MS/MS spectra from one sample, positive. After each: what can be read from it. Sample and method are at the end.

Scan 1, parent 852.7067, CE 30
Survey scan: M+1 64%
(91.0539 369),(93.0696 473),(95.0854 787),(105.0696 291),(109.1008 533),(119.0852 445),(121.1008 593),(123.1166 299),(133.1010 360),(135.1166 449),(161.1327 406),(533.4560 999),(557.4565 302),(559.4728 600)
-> The ion is C54H94NO6+. Likely class: Glycerolipids. Confidence 1.00. Elutes at 19.8 min.
Peaks:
  559.4728 = C39H61NO+•
  557.4565 = C36H61O4+
  533.4560 = C34H61O4+
  161.1327 = C12H17+
  135.1166 = C10H15+
  133.1010 = C10H13+
  123.1166 = C9H15+
  121.1008 = C9H13+
  119.0852 = C9H11+
  109.1008 = C8H13+
  105.0696 = C8H9+
  95.0854 = C7H11+
  93.0696 = C7H9+
  91.0539 = C7H7+

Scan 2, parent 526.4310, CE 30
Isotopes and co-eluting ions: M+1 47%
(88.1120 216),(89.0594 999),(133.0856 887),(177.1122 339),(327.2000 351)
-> The ion is C27H60NO8+. Likely class: Organooxygen compounds. Confidence 0.94. Elutes at 19.7 min.
Peaks:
  327.2000 = C14H31O8+

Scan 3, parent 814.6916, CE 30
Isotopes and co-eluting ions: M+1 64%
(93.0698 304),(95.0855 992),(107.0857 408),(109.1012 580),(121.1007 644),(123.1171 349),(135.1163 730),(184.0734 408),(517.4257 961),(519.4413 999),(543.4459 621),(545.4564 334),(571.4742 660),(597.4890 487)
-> Level 3: TG 48:5 | C51H88O6 | [M+NH4]+. Elutes at 19.7 min.
Peaks:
  545.4564 = C35H61O4+
  135.1163 = C10H15+
  123.1171 = C9H15+
  121.1007 = C9H13+
  109.1012 = C8H13+
  107.0857 = C8H11+
  95.0855 = C7H11+
  93.0698 = C7H9+

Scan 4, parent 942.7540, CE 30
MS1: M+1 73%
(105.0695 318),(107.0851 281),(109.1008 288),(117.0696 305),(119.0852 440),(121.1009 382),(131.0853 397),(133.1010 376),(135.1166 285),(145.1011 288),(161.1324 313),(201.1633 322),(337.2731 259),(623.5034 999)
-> The ion is C61H100NO6+. Likely class: Glycerolipids. Confidence 1.00. Elutes at 19.9 min.
Peaks:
  623.5034 = C41H67O4+
  337.2731 = C21H37O3+
  201.1633 = C15H21+
  161.1324 = C12H17+
  145.1011 = C11H13+
  135.1166 = C10H15+
  133.1010 = C10H13+
  131.0853 = C10H11+
  121.1009 = C9H13+
  119.0852 = C9H11+
  117.0696 = C9H9+
  109.1008 = C8H13+
  107.0851 = C8H11+
  105.0695 = C8H9+

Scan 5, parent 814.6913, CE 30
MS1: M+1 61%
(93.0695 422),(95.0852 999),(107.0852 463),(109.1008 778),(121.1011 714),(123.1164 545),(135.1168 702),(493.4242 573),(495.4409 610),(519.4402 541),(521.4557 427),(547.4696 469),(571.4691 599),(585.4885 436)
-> Lipid: TG 48:5 (C51H88O6, [M+NH4]+). Elutes at 19.8 min.
Peaks:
  571.4691 = C37H63O4+
  547.4696 = C35H63O4+
  521.4557 = C33H61O4+
  519.4402 = C33H59O4+
  495.4409 = C31H59O4+
  493.4242 = C31H57O4+
  135.1168 = C10H15+
  123.1164 = C9H15+
  121.1011 = C9H13+
  109.1008 = C8H13+
  107.0852 = C8H11+
  95.0852 = C7H11+
  93.0695 = C7H9+

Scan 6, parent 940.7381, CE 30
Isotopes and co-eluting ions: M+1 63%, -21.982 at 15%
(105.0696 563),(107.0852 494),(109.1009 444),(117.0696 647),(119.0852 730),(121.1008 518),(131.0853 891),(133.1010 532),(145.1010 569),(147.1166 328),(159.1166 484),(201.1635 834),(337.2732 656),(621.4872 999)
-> triacylglycerol; TG 58:12; C61H94O6; [M+NH4]+. Elutes at 19.7 min.
Peaks:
  621.4872 = C41H65O4+
  337.2732 = C21H37O3+
  201.1635 = C15H21+
  159.1166 = C12H15+
  147.1166 = C11H15+
  145.1010 = C11H13+
  133.1010 = C10H13+
  131.0853 = C10H11+
  121.1008 = C9H13+
  119.0852 = C9H11+
  117.0696 = C9H9+
  109.1009 = C8H13+
  107.0852 = C8H11+
  105.0696 = C8H9+

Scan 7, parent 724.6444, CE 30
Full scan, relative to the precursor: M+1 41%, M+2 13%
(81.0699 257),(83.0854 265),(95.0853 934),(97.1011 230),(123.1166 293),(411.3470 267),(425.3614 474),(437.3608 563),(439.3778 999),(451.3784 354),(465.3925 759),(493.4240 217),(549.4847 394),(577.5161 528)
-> The ion is C44H86NO6+. Likely class: Glycerolipids. Confidence 1.00. Elutes at 19.7 min.
Peaks:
  577.5161 = C37H69O4+
  493.4240 = C31H57O4+
  465.3925 = C29H53O4+
  451.3784 = C28H51O4+
  439.3778 = C27H51O4+
  437.3608 = C27H49O4+
  425.3614 = C26H49O4+
  411.3470 = C25H47O4+
  123.1166 = C9H15+
  97.1011 = C7H13+
  95.0853 = C7H11+
  83.0854 = C6H11+
  81.0699 = C6H9+

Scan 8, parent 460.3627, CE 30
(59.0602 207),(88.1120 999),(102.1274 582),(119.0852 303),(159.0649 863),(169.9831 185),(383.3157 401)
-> The ion is C25H50NO6+. Confidence 0.96. Elutes at 19.8 min.
Peaks:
  383.3157 = C23H43O4+ (loss of C2H7NO2)
  159.0649 = C7H11O4+
  119.0852 = C9H11+

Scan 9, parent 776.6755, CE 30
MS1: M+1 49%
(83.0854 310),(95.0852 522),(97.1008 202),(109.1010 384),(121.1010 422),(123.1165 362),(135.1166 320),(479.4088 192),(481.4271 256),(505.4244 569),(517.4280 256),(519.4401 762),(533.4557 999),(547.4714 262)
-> Lipid: TG 45:3 (C48H86O6, [M+NH4]+). Only the total of carbons and double bonds is known. Elutes at 19.8 min.
Peaks:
  547.4714 = C35H63O4+
  533.4557 = C34H61O4+
  519.4401 = C33H59O4+
  505.4244 = C32H57O4+
  479.4088 = C30H55O4+
  135.1166 = C10H15+
  123.1165 = C9H15+
  121.1010 = C9H13+
  109.1010 = C8H13+
  97.1008 = C7H13+
  95.0852 = C7H11+
  83.0854 = C6H11+

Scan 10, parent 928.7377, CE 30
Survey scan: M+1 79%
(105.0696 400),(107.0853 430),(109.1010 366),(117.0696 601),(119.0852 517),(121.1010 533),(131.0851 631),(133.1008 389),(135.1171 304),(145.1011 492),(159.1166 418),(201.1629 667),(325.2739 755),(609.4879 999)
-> C60H98NO6+; most likely C60H94O6 as [M+NH4]+. No structure assigned. Likely class: Glycerolipids. Confidence 1.00. Elutes at 19.8 min.
Peaks:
  609.4879 = C40H65O4+
  325.2739 = C20H37O3+
  201.1629 = C15H21+
  159.1166 = C12H15+
  145.1011 = C11H13+
  135.1171 = C10H15+
  133.1008 = C10H13+
  131.0851 = C10H11+
  121.1010 = C9H13+
  119.0852 = C9H11+
  117.0696 = C9H9+
  109.1010 = C8H13+
  107.0853 = C8H11+
  105.0696 = C8H9+

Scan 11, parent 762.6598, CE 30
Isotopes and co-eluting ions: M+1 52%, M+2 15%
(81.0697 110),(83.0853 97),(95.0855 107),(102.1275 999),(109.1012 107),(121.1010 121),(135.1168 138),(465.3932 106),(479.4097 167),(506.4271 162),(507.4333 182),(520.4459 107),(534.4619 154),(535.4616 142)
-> The ion is C47H88NO6+. Likely class: Glycerolipids. Confidence 0.97. Elutes at 19.8 min.
Peaks:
  534.4619 = C34H62O4+•
  520.4459 = C33H60O4+•
  479.4097 = C30H55O4+
  465.3932 = C29H53O4+
  135.1168 = C10H15+
  121.1010 = C9H13+
  109.1012 = C8H13+
  95.0855 = C7H11+
  83.0853 = C6H11+
  81.0697 = C6H9+

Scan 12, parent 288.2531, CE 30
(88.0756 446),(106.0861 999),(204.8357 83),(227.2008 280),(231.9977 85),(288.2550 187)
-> [M+H]+ of C16H33NO3: Lauryl diethanolamide, CCCCCCCCCCCC(=O)N(CCO)CCO, or an isomer much like it. Likely class: Fatty Acyls. Confidence 0.99. Elutes at 19.9 min.
Peaks:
  288.2550 = C16H34NO3+ precursor
  227.2008 = C14H27O2+ (loss of C2H7NO)
  106.0861 = C4H12NO2+
  88.0756 = C4H10NO+
Possible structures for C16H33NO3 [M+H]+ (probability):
  Lauryl diethanolamide, CCCCCCCCCCCC(=O)N(CCO)CCO: 16%
  not listed: 84%

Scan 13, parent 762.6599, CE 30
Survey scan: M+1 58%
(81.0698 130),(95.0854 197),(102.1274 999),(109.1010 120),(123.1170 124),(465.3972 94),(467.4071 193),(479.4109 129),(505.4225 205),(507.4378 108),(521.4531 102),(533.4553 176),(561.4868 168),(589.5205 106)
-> The ion is C47H88NO6+. Likely class: Glycerolipids. Confidence 0.97. Elutes at 19.8 min.
Peaks:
  561.4868 = C36H65O4+
  533.4553 = C34H61O4+
  467.4071 = C29H55O4+
  123.1170 = C9H15+
  109.1010 = C8H13+
  95.0854 = C7H11+
  81.0698 = C6H9+

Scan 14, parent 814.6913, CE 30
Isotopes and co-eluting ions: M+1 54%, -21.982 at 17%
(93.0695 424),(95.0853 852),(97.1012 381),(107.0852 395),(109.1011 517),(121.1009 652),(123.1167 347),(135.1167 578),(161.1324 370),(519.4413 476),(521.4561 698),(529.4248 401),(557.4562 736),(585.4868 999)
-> triacylglycerol; TG 48:5; C51H88O6; [M+NH4]+. Elutes at 19.9 min.
Peaks:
  585.4868 = C38H65O4+
  557.4562 = C36H61O4+
  529.4248 = C34H57O4+
  521.4561 = C33H61O4+
  161.1324 = C12H17+
  135.1167 = C10H15+
  123.1167 = C9H15+
  121.1009 = C9H13+
  109.1011 = C8H13+
  107.0852 = C8H11+
  97.1012 = C7H13+
  95.0853 = C7H11+
  93.0695 = C7H9+

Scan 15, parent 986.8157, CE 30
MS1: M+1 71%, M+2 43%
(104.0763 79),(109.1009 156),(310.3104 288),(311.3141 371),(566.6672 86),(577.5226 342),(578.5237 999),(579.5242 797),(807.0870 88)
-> Unknown. Elutes at 19.8 min.

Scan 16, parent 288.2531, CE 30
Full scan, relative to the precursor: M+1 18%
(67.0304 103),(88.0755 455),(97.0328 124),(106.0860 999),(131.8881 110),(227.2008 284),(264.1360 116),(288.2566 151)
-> [M+H]+ of C16H33NO3: Lauryl diethanolamide, CCCCCCCCCCCC(=O)N(CCO)CCO, or an isomer much like it. Likely class: Fatty Acyls. Confidence 0.97. Elutes at 19.8 min.
Peaks:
  227.2008 = C14H27O2+ (loss of C2H7NO)
  106.0860 = C4H12NO2+
  88.0755 = C4H10NO+
Possible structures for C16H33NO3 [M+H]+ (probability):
  Lauryl diethanolamide, CCCCCCCCCCCC(=O)N(CCO)CCO: 16%
  not listed: 84%

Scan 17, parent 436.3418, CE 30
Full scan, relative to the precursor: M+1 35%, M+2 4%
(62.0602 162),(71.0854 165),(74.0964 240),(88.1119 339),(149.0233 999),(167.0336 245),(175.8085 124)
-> The ion is C26H46NO4+. Likely class: Benzene and substituted derivatives. Confidence 1.00. Elutes at 19.8 min.
Peaks:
  167.0336 = C8H7O4+
  149.0233 = C8H5O3+
  71.0854 = C5H11+

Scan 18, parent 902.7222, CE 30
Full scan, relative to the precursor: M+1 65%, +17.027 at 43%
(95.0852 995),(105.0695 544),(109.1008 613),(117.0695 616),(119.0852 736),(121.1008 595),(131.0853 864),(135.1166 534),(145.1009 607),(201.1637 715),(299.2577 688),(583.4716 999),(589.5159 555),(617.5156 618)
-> The ion is C58H96NO6+. Likely class: Glycerolipids. Confidence 1.00. Elutes at 19.9 min.
Peaks:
  617.5156 = C42H67NO2+•
  583.4716 = C38H63O4+
  299.2577 = C18H35O3+
  201.1637 = C15H21+
  145.1009 = C11H13+
  135.1166 = C10H15+
  131.0853 = C10H11+
  121.1008 = C9H13+
  119.0852 = C9H11+
  117.0695 = C9H9+
  109.1008 = C8H13+
  105.0695 = C8H9+
  95.0852 = C7H11+

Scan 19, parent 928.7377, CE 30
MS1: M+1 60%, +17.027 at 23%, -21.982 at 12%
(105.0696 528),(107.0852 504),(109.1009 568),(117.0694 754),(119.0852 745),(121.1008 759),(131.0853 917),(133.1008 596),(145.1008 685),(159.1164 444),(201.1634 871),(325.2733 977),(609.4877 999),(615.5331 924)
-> C60H98NO6+; most likely C60H94O6 as [M+NH4]+. No structure assigned. Likely class: Glycerolipids. Confidence 1.00. Elutes at 19.9 min.
Peaks:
  615.5331 = C40H71O4+
  609.4877 = C40H65O4+
  325.2733 = C20H37O3+
  201.1634 = C15H21+
  159.1164 = C12H15+
  145.1008 = C11H13+
  133.1008 = C10H13+
  131.0853 = C10H11+
  121.1008 = C9H13+
  119.0852 = C9H11+
  117.0694 = C9H9+
  109.1009 = C8H13+
  107.0852 = C8H11+
  105.0696 = C8H9+

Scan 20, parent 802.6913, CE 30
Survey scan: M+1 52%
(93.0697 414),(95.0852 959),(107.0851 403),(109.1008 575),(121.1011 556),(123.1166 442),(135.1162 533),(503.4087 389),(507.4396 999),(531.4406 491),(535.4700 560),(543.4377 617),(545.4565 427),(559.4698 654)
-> Level 3: TG 47:4 | C50H88O6 | [M+NH4]+. Elutes at 19.9 min.
Peaks:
  559.4698 = C36H63O4+
  545.4565 = C35H61O4+
  535.4700 = C34H63O4+
  531.4406 = C34H59O4+
  507.4396 = C32H59O4+
  503.4087 = C32H55O4+
  135.1162 = C10H15+
  123.1166 = C9H15+
  121.1011 = C9H13+
  109.1008 = C8H13+
  107.0851 = C8H11+
  95.0852 = C7H11+
  93.0697 = C7H9+

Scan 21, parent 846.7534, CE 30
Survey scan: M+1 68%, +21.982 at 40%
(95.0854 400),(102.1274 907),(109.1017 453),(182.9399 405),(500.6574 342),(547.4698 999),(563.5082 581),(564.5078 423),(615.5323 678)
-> The ion is C53H100NO6+. Likely class: Glycerolipids. Confidence 0.98. Elutes at 19.9 min.
Peaks:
  615.5323 = C40H71O4+
  547.4698 = C35H63O4+
  109.1017 = C8H13+
  95.0854 = C7H11+

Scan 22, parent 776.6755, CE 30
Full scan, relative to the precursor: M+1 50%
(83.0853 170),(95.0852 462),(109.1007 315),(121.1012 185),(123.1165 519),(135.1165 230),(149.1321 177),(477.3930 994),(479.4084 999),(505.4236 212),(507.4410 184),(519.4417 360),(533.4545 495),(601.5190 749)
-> [M+NH4]+ of TG 45:3, C48H86O6 (rule-based lipid annotation). Elutes at 19.7 min.
Peaks:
  601.5190 = C39H69O4+
  533.4545 = C34H61O4+
  507.4410 = C32H59O4+
  505.4236 = C32H57O4+
  479.4084 = C30H55O4+
  477.3930 = C30H53O4+
  149.1321 = C11H17+
  135.1165 = C10H15+
  123.1165 = C9H15+
  121.1012 = C9H13+
  109.1007 = C8H13+
  95.0852 = C7H11+
  83.0853 = C6H11+

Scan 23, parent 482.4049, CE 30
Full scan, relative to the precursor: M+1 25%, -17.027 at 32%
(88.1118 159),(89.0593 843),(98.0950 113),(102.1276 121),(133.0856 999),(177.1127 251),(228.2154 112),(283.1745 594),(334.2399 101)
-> C25H56NO7+; most likely C25H52O7 as [M+NH4]+. No structure assigned. Likely class: Organooxygen compounds. Confidence 0.93. Elutes at 19.9 min.
Peaks:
  283.1745 = C12H27O7+
Possible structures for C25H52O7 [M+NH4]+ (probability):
  CCCCCCCCCCCCCOCCOCCOCCOCCOCCOCCO: 28%
  CCCCCCCCCCCC(C)OCCOCCOCCOCCOCCOCCO (in silico): 6%
  not listed: 66%

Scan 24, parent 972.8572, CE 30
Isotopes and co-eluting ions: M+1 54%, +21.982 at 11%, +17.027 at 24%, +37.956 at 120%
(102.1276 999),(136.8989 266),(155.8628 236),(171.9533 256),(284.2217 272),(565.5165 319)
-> No annotation. Elutes at 19.9 min.

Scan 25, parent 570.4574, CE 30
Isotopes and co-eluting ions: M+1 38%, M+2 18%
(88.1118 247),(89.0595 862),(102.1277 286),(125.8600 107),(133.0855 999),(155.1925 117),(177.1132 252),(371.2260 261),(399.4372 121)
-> The ion is C29H64NO9+. Likely class: Organooxygen compounds. Confidence 0.97. Elutes at 19.8 min.
Peaks:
  371.2260 = C16H35O9+
  133.0855 = C6H13O3+
  89.0595 = C4H9O2+

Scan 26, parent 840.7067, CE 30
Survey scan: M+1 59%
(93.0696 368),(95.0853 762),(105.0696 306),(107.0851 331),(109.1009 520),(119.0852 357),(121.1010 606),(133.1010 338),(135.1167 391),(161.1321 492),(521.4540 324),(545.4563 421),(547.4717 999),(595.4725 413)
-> [M+NH4]+ of TG 50:6, C53H90O6 (rule-based lipid annotation). Elutes at 19.9 min.
Peaks:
  595.4725 = C39H63O4+
  547.4717 = C35H63O4+
  545.4563 = C35H61O4+
  521.4540 = C33H61O4+
  161.1321 = C12H17+
  135.1167 = C10H15+
  133.1010 = C10H13+
  121.1010 = C9H13+
  119.0852 = C9H11+
  109.1009 = C8H13+
  107.0851 = C8H11+
  105.0696 = C8H9+
  95.0853 = C7H11+
  93.0696 = C7H9+

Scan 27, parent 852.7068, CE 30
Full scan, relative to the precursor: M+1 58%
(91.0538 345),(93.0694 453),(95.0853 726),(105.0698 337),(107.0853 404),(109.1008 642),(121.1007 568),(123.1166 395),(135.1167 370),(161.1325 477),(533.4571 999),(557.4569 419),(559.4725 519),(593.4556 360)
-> The ion is C54H94NO6+. Likely class: Glycerolipids. Confidence 1.00. Elutes at 19.7 min.
Peaks:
  593.4556 = C39H61O4+
  559.4725 = C39H61NO+•
  533.4571 = C37H59NO+•
  161.1325 = C12H17+
  135.1167 = C10H15+
  123.1166 = C9H15+
  121.1007 = C9H13+
  109.1008 = C8H13+
  107.0853 = C8H11+
  105.0698 = C8H9+
  95.0853 = C7H11+
  93.0694 = C7H9+
  91.0538 = C7H7+

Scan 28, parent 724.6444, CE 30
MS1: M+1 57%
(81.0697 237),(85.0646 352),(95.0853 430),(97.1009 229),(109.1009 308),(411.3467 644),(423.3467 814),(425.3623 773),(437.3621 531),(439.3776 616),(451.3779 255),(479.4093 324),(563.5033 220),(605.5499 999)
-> triacylglycerol; TG 41:1; C44H82O6; [M+NH4]+. Elutes at 19.8 min.
Peaks:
  605.5499 = C39H73O4+
  563.5033 = C36H67O4+
  479.4093 = C30H55O4+
  451.3779 = C28H51O4+
  439.3776 = C27H51O4+
  437.3621 = C27H49O4+
  425.3623 = C26H49O4+
  423.3467 = C26H47O4+
  411.3467 = C25H47O4+
  109.1009 = C8H13+
  97.1009 = C7H13+
  95.0853 = C7H11+
  85.0646 = C5H9O+
  81.0697 = C6H9+

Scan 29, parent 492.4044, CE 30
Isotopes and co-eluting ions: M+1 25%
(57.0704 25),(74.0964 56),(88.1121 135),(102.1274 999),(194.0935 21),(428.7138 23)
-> Ion formula probably C30H54NO4+. Confidence 0.80. Elutes at 19.8 min.

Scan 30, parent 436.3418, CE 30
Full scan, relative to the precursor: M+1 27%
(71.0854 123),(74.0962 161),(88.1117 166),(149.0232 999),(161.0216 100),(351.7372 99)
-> C26H46NO4+; most likely C26H42O4 as [M+NH4]+. No structure assigned. Likely class: Benzene and substituted derivatives. Confidence 0.91. Elutes at 19.9 min.
Peaks:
  149.0232 = C8H5O3+
  71.0854 = C5H11+

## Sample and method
Sample origin: Caenorhabditis elegans
Acquired on: Thermo Orbitrap ID-X Tribrid
Run details: material: whole worms (day 1 adults); method: positive mode lipidomics, C18; time: day 1 adult; genotype: wild type; medium: NGM plates with OP50, 51 mM NaCl; sample source: C.Elegans tissue
Title: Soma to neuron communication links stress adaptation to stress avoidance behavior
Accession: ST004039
